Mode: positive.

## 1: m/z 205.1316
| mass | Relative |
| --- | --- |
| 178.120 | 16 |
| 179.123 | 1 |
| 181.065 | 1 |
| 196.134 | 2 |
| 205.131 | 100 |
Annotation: Ion formula C10H18N2NaO+; adduct and structure open. RT 3.0 min.
Assigned peaks: m/z 178.120 C9H17NNaO+ loss of HCN; m/z 205.131 C10H18N2NaO+ (precursor)

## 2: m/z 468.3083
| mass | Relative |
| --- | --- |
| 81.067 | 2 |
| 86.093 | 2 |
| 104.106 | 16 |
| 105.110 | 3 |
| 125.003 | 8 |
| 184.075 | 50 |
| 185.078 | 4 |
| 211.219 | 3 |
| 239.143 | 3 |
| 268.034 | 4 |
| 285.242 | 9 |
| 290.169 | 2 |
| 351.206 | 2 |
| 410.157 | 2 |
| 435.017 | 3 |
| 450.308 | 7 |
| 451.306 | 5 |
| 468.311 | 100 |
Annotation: Ion formula C22H47NO7P+; adduct and structure open. RT 5.4 min.
Assigned peaks: m/z 104.106 C5H14NO+; m/z 285.242 C17H33O3+; m/z 468.311 C22H47NO7P+ (precursor)

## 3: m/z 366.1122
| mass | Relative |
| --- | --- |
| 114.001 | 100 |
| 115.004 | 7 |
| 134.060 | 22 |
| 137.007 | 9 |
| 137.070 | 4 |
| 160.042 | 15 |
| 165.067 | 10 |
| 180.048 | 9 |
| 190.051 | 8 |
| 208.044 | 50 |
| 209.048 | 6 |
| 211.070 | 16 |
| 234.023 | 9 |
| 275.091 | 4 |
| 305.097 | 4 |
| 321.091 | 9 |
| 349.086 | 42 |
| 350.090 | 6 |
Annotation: Formula C16H19N3O5S, ion [M+H]+. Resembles Amoxicillin (CC1(C)SC2C(NC(=O)C(N)c3ccc(O)cc3)C(=O)N2C1C(=O)O) but not peak for peak; possibly an isomer. RT 0.7 min.
Assigned peaks: m/z 114.001 C4H4NOS+; m/z 134.060 C8H8NO+; m/z 137.007 C7H5OS+; m/z 160.042 C6H10NO2S+; m/z 165.067 C8H9N2O2+; m/z 180.048 C9H10NOS+; m/z 190.051 C10H8NO3+; m/z 208.044 C10H10NO2S+; m/z 211.070 C9H11N2O4+; m/z 234.023 C11H8NO3S+; m/z 305.097 C15H17N2O3S+ loss of CH3NO2; m/z 321.091 C15H17N2O4S+ loss of CH3NO; m/z 349.086 C16H17N2O5S+ loss of NH3

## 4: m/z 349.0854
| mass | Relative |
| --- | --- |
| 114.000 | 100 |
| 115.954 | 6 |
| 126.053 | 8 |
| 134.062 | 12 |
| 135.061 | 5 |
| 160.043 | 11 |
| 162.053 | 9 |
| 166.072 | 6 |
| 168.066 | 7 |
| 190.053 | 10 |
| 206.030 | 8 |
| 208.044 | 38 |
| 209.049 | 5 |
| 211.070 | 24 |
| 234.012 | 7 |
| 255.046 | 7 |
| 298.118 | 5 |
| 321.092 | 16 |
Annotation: Ion formula C16H17N2O5S+; adduct and structure open. Another ion of the same compound would help confirm this. RT 0.7 min.
Assigned peaks: m/z 114.000 C4H4NOS+; m/z 134.062 C8H8NO+; m/z 135.061 C4H11N2OS+; m/z 160.043 C6H10NO2S+; m/z 168.066 C8H10NO3+; m/z 190.053 C7H12NO3S+; m/z 206.030 C10H8NO2S+; m/z 208.044 C10H10NO2S+; m/z 211.070 C9H11N2O4+; m/z 255.046 C10H11N2O4S+ loss of C6H6O; m/z 321.092 C15H17N2O4S+ loss of CO

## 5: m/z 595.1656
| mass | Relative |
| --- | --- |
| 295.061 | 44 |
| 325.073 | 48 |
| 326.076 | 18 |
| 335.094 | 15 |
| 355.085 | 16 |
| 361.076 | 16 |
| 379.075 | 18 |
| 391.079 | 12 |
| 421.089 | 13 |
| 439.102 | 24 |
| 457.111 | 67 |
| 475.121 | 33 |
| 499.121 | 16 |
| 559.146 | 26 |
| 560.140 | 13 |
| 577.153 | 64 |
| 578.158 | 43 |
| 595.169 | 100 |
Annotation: C27H30O15, [M+H]+: Vicenin 2 or an isomer (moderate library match). c1cc(-c2cc(=O)c3c(O)c(C4OC(CO)C(O)C(O)C4O)c(O)c(C4OC(CO)C(O)C(O)C4O)c3o2)ccc1O. RT 2.3 min.
Assigned peaks: m/z 295.061 C17H11O5+; m/z 325.073 C18H13O6+; m/z 335.094 C20H15O5+; m/z 379.075 C10H19O15+; m/z 457.111 C23H21O10+; m/z 475.121 C23H23O11+; m/z 499.121 C25H23O11+ loss of C2H8O4; m/z 559.146 C27H27O13+ loss of 2 H2O; m/z 577.153 C27H29O14+ loss of H2O; m/z 595.169 C27H31O15+ (precursor)

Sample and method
Sample origin: Homo sapiens
MS platform: impact
Time: day 18
Material: feces
Extract: ethanol-water (9:1)
Method: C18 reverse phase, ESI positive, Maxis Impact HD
Clinical group: healthy
Title: Malawi Legume Study
Tags: Stool, metabolomics
